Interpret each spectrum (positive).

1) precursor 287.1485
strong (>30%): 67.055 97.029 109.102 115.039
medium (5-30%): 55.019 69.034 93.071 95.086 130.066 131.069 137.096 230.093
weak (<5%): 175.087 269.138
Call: The ion is C14H23O6+. Eluted at 478 s.
Assigned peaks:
  137.096 C9H13O+
  115.039 C5H7O3+
  109.102 C8H13+
  97.029 C5H5O2+
  95.086 C7H11+
  93.071 C7H9+
  69.034 C4H5O+
  67.055 C5H7+
  55.019 C3H3O+

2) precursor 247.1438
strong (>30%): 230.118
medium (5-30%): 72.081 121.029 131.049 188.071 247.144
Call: The ion is C14H19N2O2+. Eluted at 453 s.
Assigned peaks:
  247.144 C14H19N2O2+ precursor
  230.118 C14H16NO2+ (loss of NH3)
  188.071 C11H10NO2+ (loss of C3H9N)
  131.049 C9H7O+
  121.029 C7H5O2+
  72.081 C4H10N+

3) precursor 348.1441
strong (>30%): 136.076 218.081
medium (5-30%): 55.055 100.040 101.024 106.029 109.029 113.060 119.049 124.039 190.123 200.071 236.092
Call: Ion formula probably C18H22NO6+. Eluted at 436 s.
Assigned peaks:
  236.092 C12H14NO4+
  218.081 C12H12NO3+
  200.071 C12H10NO2+
  190.123 C12H16NO+
  136.076 C8H10NO+
  124.039 C6H6NO2+
  119.049 C8H7O+
  113.060 C6H9O2+
  109.029 C6H5O2+
  106.029 C6H4NO+
  101.024 C4H5O3+
  100.040 C4H6NO2+
  55.055 C4H7+

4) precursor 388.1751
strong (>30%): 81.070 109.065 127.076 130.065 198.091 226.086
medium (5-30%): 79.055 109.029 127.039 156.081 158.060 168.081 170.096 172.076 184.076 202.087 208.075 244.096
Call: The ion is C21H26NO6+. Eluted at 561 s.
Assigned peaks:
  202.087 C12H12NO2+
  198.091 C13H12NO+
  184.076 C12H10NO+
  172.076 C11H10NO+
  170.096 C12H12N+
  168.081 C12H10N+
  158.060 C10H8NO+
  156.081 C11H10N+
  130.065 C9H8N+
  127.076 C7H11O2+
  127.039 C6H7O3+
  109.065 C7H9O+
  109.029 C6H5O2+
  81.070 C6H9+
  79.055 C6H7+

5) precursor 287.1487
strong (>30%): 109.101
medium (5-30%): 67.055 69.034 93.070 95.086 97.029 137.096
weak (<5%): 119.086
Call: The ion is C14H23O6+. Eluted at 539 s.
Assigned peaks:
  137.096 C9H13O+
  119.086 C9H11+
  109.101 C8H13+
  97.029 C5H5O2+
  95.086 C7H11+
  93.070 C7H9+
  69.034 C4H5O+
  67.055 C5H7+

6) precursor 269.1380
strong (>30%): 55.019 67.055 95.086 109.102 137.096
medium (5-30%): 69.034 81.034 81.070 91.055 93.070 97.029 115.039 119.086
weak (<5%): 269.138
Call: The ion is C14H21O5+. Eluted at 479 s.
Assigned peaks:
  269.138 C14H21O5+ precursor
  137.096 C9H13O+
  119.086 C9H11+
  115.039 C5H7O3+
  109.102 C8H13+
  97.029 C5H5O2+
  95.086 C7H11+
  93.070 C7H9+
  91.055 C7H7+
  81.070 C6H9+
  81.034 C5H5O+
  69.034 C4H5O+
  67.055 C5H7+
  55.019 C3H3O+

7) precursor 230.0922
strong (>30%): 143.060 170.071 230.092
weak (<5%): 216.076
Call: Likely formula C12H11N3O2 ([M+H]+, ion C12H12N3O2+). Likely class: Diazines. Eluted at 562 s.
Assigned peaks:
  230.092 C12H12N3O2+ precursor
  170.071 C10H8N3+ (loss of C2H4O2)
  143.060 C9H7N2+ (loss of C3H5NO2)
Candidates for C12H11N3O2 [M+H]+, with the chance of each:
  13% methyl 6-anilinopyrimidine-4-carboxylate, COC(=O)c1cc(Nc2ccccc2)ncn1
  7% methyl 3-amino-6-phenylpyrazine-2-carboxylate, COC(=O)c1nc(-c2ccccc2)cnc1N
  80% not listed

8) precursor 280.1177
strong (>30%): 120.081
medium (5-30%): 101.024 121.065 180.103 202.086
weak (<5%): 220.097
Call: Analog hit: 3-hydroxypentanoyl phenylalanine | CCC(O)CC(=O)NC(Cc1ccccc1)C(=O)O | [M+H]+ | delta +13.9793 | +O -H2. Formula C14H17NO5, [M+H]+. Suggests CH2 oxidized to a carbonyl. Treat the relationship as a lead only. Eluted at 509 s.
Assigned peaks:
  202.086 C12H12NO2+ (loss of C2H6O3)
  180.103 C10H14NO2+
  121.065 C8H9O+
  120.081 C8H10N+
  101.024 C4H5O3+

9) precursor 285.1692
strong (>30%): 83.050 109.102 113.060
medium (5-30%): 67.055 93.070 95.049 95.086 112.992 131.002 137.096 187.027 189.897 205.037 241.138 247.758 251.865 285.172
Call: The ion is C15H25O5+. Eluted at 505 s.
Assigned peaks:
  285.172 C15H25O5+ precursor
  137.096 C9H13O+
  113.060 C6H9O2+
  109.102 C8H13+
  95.086 C7H11+
  95.049 C6H7O+
  93.070 C7H9+
  83.050 C5H7O+
  67.055 C5H7+

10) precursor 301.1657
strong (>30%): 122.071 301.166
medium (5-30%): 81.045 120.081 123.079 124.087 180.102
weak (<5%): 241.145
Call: Likely formula C16H21N4O2 ([M]+, ion C16H21N4O2+). Eluted at 456 s.
Assigned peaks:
  301.166 C16H21N4O2+ precursor
  180.102 C10H14NO2+
  124.087 C6H10N3+
  123.079 C6H9N3+•
  122.071 C6H8N3+
  120.081 C8H10N+
  81.045 C4H5N2+
Candidates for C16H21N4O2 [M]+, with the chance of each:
  16% CC(=O)OCCc1ccc[n+](Cc2cnc(C)nc2N)c1C (in silico)
  84% not listed

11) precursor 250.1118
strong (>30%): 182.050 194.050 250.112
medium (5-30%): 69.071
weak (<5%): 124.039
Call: Likely formula C11H15N5S ([M+H]+, ion C11H16N5S+). Eluted at 433 s.
Assigned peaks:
  250.112 C11H16N5S+ precursor
  194.050 C7H8N5S+ (loss of C4H8)
  182.050 C6H8N5S+ (loss of C5H8)
  69.071 C5H9+
Candidates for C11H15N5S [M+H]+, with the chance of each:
  37% N-(3-methylbut-2-enyl)-2-methylsulfanyl-7H-purin-6-amine, CSc1nc(NCC=C(C)C)c2[nH]cnc2n1
  63% not listed

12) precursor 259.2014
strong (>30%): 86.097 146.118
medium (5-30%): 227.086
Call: Likely formula C13H26N2O3 ([M+H]+, ion C13H27N2O3+). Likely class: Carboxylic acids and derivatives. Eluted at 471 s.
Assigned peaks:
  146.118 C7H16NO2+
  86.097 C5H12N+
Candidates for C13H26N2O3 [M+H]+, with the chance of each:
  28% Leu-leu-ome, COC(=O)C(CC(C)C)NC(=O)C(N)CC(C)C
  5% methyl 2-(3-isopentylureido)-3-methylpentanoate, CCC(C)C(NC(=O)NCCC(C)C)C(=O)OC
  4% CCC(C)C(NC(=O)C(N)CC(C)C)C(=O)OC (in silico)
  63% not listed

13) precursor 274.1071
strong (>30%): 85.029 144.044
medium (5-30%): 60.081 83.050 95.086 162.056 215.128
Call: Ion formula probably C15H16NO4+. Eluted at 505 s.
Assigned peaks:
  162.056 C9H8NO2+
  144.044 C9H6NO+
  95.086 C7H11+
  85.029 C4H5O2+
  83.050 C5H7O+
  60.081 C3H10N+

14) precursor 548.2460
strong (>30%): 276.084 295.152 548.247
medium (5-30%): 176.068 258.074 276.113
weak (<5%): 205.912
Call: Likely formula C26H39NO10 ([M+Na]+, ion C26H39NNaO10+). Eluted at 601 s.
Assigned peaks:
  548.247 C26H39NNaO10+ precursor
  295.152 C14H24NaO5+
  276.084 C12H15NNaO5+
  258.074 C12H13NNaO4+

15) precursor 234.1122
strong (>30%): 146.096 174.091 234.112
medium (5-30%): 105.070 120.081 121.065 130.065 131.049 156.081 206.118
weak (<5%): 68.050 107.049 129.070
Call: The ion is C13H16NO3+. Eluted at 535 s.
Assigned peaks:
  234.112 C13H16NO3+ precursor
  206.118 C12H16NO2+ (loss of CO)
  174.091 C11H12NO+ (loss of C2H4O2)
  156.081 C11H10N+ (loss of C2H6O3)
  146.096 C10H12N+ (loss of C3H4O3)
  131.049 C9H7O+
  130.065 C9H8N+
  129.070 C10H9+
  121.065 C8H9O+
  120.081 C8H10N+
  107.049 C7H7O+
  105.070 C8H9+
  68.050 C4H6N+

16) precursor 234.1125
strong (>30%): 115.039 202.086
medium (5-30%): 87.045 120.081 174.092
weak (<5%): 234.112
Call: The ion is C13H16NO3+. Eluted at 430 s.
Assigned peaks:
  234.112 C13H16NO3+ precursor
  202.086 C12H12NO2+ (loss of CH4O)
  174.092 C11H12NO+ (loss of C2H4O2)
  120.081 C8H10N+
  115.039 C5H7O3+
  87.045 C4H7O2+
Candidates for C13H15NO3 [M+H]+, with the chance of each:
  18% methyl 4-(2,3-dihydroindol-1-yl)-4-oxobutanoate, COC(=O)CCC(=O)N1CCc2ccccc21
  6% COC(=O)CCC(=O)NC=Cc1ccccc1 (in silico)
  76% not listed

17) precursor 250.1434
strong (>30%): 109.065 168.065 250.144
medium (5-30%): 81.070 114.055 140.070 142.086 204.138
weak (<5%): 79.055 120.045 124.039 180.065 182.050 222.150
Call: The ion is C14H20NO3+. Eluted at 592 s.
Assigned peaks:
  250.144 C14H20NO3+ precursor
  222.150 C13H20NO2+ (loss of CO)
  204.138 C13H18NO+ (loss of CH2O2)
  168.065 C8H10NO3+ (loss of C6H10)
  142.086 C7H12NO2+
  140.070 C7H10NO2+
  124.039 C6H6NO2+
  120.045 C7H6NO+
  114.055 C5H8NO2+
  109.065 C7H9O+
  81.070 C6H9+
  79.055 C6H7+

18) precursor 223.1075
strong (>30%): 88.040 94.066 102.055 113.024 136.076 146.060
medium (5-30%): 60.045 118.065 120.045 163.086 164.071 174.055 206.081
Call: Likely formula C11H14N2O3 ([M+H]+, ion C11H15N2O3+). Eluted at 466 s.
Assigned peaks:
  206.081 C11H12NO3+ (loss of NH3)
  174.055 C10H8NO2+ (loss of CH7NO)
  164.071 C9H10NO2+ (loss of C2H5NO)
  163.086 C9H11N2O+ (loss of C2H4O2)
  146.060 C9H8NO+ (loss of C2H7NO2)
  136.076 C8H10NO+ (loss of C3H5NO2)
  120.045 C7H6NO+
  118.065 C8H8N+
  113.024 C5H5O3+
  102.055 C4H8NO2+
  94.066 C6H8N+
  88.040 C3H6NO2+
  60.045 C2H6NO+
Candidates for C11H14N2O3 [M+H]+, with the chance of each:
  22% methyl 2-amino-4-(2-aminophenyl)-4-oxobutanoate, COC(=O)C(N)CC(=O)c1ccccc1N (in silico)
  78% not listed

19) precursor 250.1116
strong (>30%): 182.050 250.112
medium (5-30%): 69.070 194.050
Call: Likely formula C11H15N5S ([M+H]+, ion C11H16N5S+). Eluted at 589 s.
Assigned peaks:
  250.112 C11H16N5S+ precursor
  194.050 C7H8N5S+ (loss of C4H8)
  182.050 C6H8N5S+ (loss of C5H8)
  69.070 C5H9+
Candidates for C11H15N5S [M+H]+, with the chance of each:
  37% N-(3-methylbut-2-enyl)-2-methylsulfanyl-7H-purin-6-amine, CSc1nc(NCC=C(C)C)c2[nH]cnc2n1
  63% not listed

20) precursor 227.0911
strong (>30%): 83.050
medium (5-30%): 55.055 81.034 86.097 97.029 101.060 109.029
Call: The ion is C11H15O5+. Eluted at 461 s.
Assigned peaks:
  109.029 C6H5O2+
  101.060 C5H9O2+
  97.029 C5H5O2+
  83.050 C5H7O+
  81.034 C5H5O+
  55.055 C4H7+

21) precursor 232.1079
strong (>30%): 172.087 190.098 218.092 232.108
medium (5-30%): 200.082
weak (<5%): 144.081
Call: Likely formula C12H13N3O2 ([M+H]+, ion C12H14N3O2+). Eluted at 587 s.
Assigned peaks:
  232.108 C12H14N3O2+ precursor
  200.082 C11H10N3O+ (loss of CH4O)
  190.098 C10H12N3O+ (loss of C2H2O)
  172.087 C10H10N3+ (loss of C2H4O2)
  144.081 C10H10N+ (loss of C2H4N2O2)

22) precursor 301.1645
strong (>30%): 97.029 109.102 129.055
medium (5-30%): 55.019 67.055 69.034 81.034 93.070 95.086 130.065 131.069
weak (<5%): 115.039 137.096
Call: The ion is C15H25O6+. Eluted at 522 s.
Assigned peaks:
  137.096 C9H13O+
  129.055 C6H9O3+
  115.039 C5H7O3+
  109.102 C8H13+
  97.029 C5H5O2+
  95.086 C7H11+
  93.070 C7H9+
  81.034 C5H5O+
  69.034 C4H5O+
  67.055 C5H7+
  55.019 C3H3O+

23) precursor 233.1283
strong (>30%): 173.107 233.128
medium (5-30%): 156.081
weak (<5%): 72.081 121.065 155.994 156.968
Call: Likely formula C13H16N2O2 ([M+H]+, ion C13H17N2O2+). Eluted at 419 s.
Assigned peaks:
  233.128 C13H17N2O2+ precursor
  173.107 C11H13N2+ (loss of C2H4O2)
  156.081 C11H10N+ (loss of C2H7NO2)
  121.065 C8H9O+
  72.081 C4H10N+

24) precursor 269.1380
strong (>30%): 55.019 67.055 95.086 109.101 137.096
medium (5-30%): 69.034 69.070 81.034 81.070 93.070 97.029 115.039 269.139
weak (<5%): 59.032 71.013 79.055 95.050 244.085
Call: The ion is C14H21O5+. Eluted at 538 s.
Assigned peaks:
  269.139 C14H21O5+ precursor
  137.096 C9H13O+
  115.039 C5H7O3+
  109.101 C8H13+
  97.029 C5H5O2+
  95.086 C7H11+
  95.050 C6H7O+
  93.070 C7H9+
  81.070 C6H9+
  81.034 C5H5O+
  79.055 C6H7+
  71.013 C3H3O2+
  69.070 C5H9+
  69.034 C4H5O+
  67.055 C5H7+
  55.019 C3H3O+

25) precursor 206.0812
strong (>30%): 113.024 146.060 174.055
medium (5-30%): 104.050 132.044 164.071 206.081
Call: The ion is C11H12NO3+. Eluted at 466 s.
Assigned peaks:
  206.081 C11H12NO3+ precursor
  174.055 C10H8NO2+ (loss of CH4O)
  164.071 C9H10NO2+ (loss of C2H2O)
  146.060 C9H8NO+ (loss of C2H4O2)
  132.044 C8H6NO+ (loss of C3H6O2)
  113.024 C5H5O3+ (loss of C6H7N)
  104.050 C7H6N+

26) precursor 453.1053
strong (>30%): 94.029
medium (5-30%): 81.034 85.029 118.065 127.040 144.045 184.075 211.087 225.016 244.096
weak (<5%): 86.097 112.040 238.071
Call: The ion is C19H22N2O9P+. Likely class: Indoles and derivatives. Eluted at 530 s.
Assigned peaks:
  225.016 C8H5N2O6+
  211.087 C13H11N2O+
  144.045 C9H6NO+
  127.040 C6H7O3+
  118.065 C8H8N+
  112.040 C5H6NO2+
  94.029 C5H4NO+
  86.097 C5H12N+
  85.029 C4H5O2+
  81.034 C5H5O+

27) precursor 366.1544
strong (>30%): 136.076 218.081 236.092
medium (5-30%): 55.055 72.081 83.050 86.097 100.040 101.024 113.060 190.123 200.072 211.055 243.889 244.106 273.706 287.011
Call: The ion is C18H24NO7+. Eluted at 437 s.
Assigned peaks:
  236.092 C12H14NO4+
  218.081 C12H12NO3+
  200.072 C12H10NO2+
  190.123 C12H16NO+
  136.076 C8H10NO+
  113.060 C6H9O2+
  101.024 C4H5O3+
  100.040 C4H6NO2+
  86.097 C5H12N+
  83.050 C5H7O+
  72.081 C4H10N+
  55.055 C4H7+

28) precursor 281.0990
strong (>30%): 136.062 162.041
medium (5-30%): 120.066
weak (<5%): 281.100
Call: Likely formula C10H12N6O4 ([M+H]+, ion C10H13N6O4+). Eluted at 495 s.
Assigned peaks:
  281.100 C10H13N6O4+ precursor
  162.041 C6H4N5O+
  120.066 C4H10NO3+
Candidates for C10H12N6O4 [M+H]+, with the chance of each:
  39% 3-hydroxy-2-(7H-purin-6-ylcarbamoylamino)butanoic acid, CC(O)C(NC(=O)Nc1ncnc2nc[nH]c12)C(=O)O
  61% not listed

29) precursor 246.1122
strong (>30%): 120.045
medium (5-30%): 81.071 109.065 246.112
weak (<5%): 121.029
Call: The ion is C14H16NO3+. Eluted at 447 s.
Assigned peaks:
  246.112 C14H16NO3+ precursor
  121.029 C7H5O2+
  120.045 C7H6NO+
  109.065 C7H9O+
  81.071 C6H9+

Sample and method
Species: Caenorhabditis elegans
MS platform: Q Exactive HF
Sample metadata: genotype: wild type (N2); method: MS2 acquisition: inc1; material: worm body (endo-metabolome)
Title: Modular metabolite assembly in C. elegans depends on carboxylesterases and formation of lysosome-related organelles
